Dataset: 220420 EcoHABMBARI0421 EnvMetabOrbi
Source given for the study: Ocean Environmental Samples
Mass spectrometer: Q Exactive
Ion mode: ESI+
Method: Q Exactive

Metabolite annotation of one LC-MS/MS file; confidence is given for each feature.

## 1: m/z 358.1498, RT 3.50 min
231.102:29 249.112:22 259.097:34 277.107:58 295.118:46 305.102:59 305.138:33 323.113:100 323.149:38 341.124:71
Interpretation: The ion is C16H24NO8+. (p = 1.00).
Annotated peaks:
231.102 C14H15O3+ (C2H9NO5 lost)
249.112 C14H17O4+ (C2H7NO4 lost)
259.097 C15H15O4+ (CH9NO4 lost)
277.107 C15H17O5+ (CH7NO3 lost)
295.118 C15H19O6+ (CH5NO2 lost)
305.102 C16H17O6+ (2 H2O + NH3 lost)
323.113 C16H19O7+ (H2O + NH3 lost)
341.124 C16H21O8+ (NH3 lost)

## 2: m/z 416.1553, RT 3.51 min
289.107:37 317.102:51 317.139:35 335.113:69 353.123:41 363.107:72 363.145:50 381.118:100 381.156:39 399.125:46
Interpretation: C18H26NO10+; most likely C18H22O10 as [M+NH4]+. No structure assigned. (p = 0.99).
Annotated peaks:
289.107 C16H17O5+ (C2H9NO5 lost)
317.102 C17H17O6+ (CH9NO4 lost)
335.113 C17H19O7+ (CH7NO3 lost)
353.123 C17H21O8+ (CH5NO2 lost)
363.107 C18H19O8+ (2 H2O + NH3 lost)
381.118 C18H21O9+ (H2O + NH3 lost)

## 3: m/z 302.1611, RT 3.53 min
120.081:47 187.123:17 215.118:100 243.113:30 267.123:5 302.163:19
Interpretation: Formula only (level 4): C15H19N5O2, [M+H]+.
Annotated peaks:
120.081 C8H10N+ (C7H10N4O2 lost)
187.123 C12H15N2+ (C3H5N3O2 lost)
215.118 C13H15N2O+ (C2H5N3O lost)
243.113 C14H15N2O2+ (CH5N3 lost)
302.163 C15H20N5O2+ precursor

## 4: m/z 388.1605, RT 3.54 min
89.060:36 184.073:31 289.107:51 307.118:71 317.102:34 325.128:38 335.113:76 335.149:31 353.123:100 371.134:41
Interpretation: The ion is best explained as C17H26NO9+.
Annotated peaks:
89.060 C4H9O2+
184.073 C9H12O4+•
289.107 C16H17O5+ (CH9NO4 lost)
307.118 C16H19O6+ (CH7NO3 lost)
317.102 C17H17O6+ (H9NO3 lost)
325.128 C16H21O7+ (CH5NO2 lost)
335.113 C17H19O7+ (2 H2O + NH3 lost)
353.123 C17H21O8+ (H2O + NH3 lost)
371.134 C17H23O9+ (NH3 lost)

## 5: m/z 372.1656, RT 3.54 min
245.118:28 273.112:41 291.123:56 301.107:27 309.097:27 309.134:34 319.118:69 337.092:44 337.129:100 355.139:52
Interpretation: C17H26NO8+; most likely C17H22O8 as [M+NH4]+. No structure assigned. (p = 0.97).
Annotated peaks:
245.118 C15H17O3+ (C2H9NO5 lost)
273.112 C16H17O4+ (CH9NO4 lost)
291.123 C16H19O5+ (CH7NO3 lost)
301.107 C17H17O5+ (H9NO3 lost)
309.097 C15H17O7+ (C2H9NO lost)
309.134 C16H21O6+ (CH5NO2 lost)
319.118 C17H19O6+ (2 H2O + NH3 lost)
337.129 C17H21O7+ (H2O + NH3 lost)
355.139 C17H23O8+ (NH3 lost)

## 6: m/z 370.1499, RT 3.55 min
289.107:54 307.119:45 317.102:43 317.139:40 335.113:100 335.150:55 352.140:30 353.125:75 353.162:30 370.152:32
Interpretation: The ion is C17H24NO8+. (p = 0.99).
Annotated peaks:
289.107 C16H17O5+ (CH7NO3 lost)
317.102 C17H17O6+ (2 H2O + NH3 lost)
335.113 C17H19O7+ (H2O + NH3 lost)
352.140 C17H22NO7+ (H2O lost)
370.152 C17H24NO8+ precursor

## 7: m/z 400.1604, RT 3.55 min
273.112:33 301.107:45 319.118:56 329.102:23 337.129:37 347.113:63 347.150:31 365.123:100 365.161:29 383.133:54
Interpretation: C18H26NO9+; most likely C18H22O9 as [M+NH4]+. No structure assigned. (p = 0.98).
Annotated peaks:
273.112 C16H17O4+ (C2H9NO5 lost)
301.107 C17H17O5+ (CH9NO4 lost)
319.118 C17H19O6+ (CH7NO3 lost)
329.102 C18H17O6+ (H9NO3 lost)
337.129 C17H21O7+ (CH5NO2 lost)
347.113 C18H19O7+ (2 H2O + NH3 lost)
365.123 C18H21O8+ (H2O + NH3 lost)
383.133 C18H23O9+ (NH3 lost)

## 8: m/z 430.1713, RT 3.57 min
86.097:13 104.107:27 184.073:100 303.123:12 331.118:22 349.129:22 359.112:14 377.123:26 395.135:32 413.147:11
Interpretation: Formula only (level 4): ion C19H28NO10+; adduct uncertain.
Annotated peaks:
184.073 C9H12O4+•
303.123 C17H19O5+ (C2H9NO5 lost)
331.118 C18H19O6+ (CH9NO4 lost)
349.129 C18H21O7+ (CH7NO3 lost)
359.112 C19H19O7+ (H9NO3 lost)
377.123 C19H21O8+ (2 H2O + NH3 lost)
395.135 C19H23O9+ (H2O + NH3 lost)
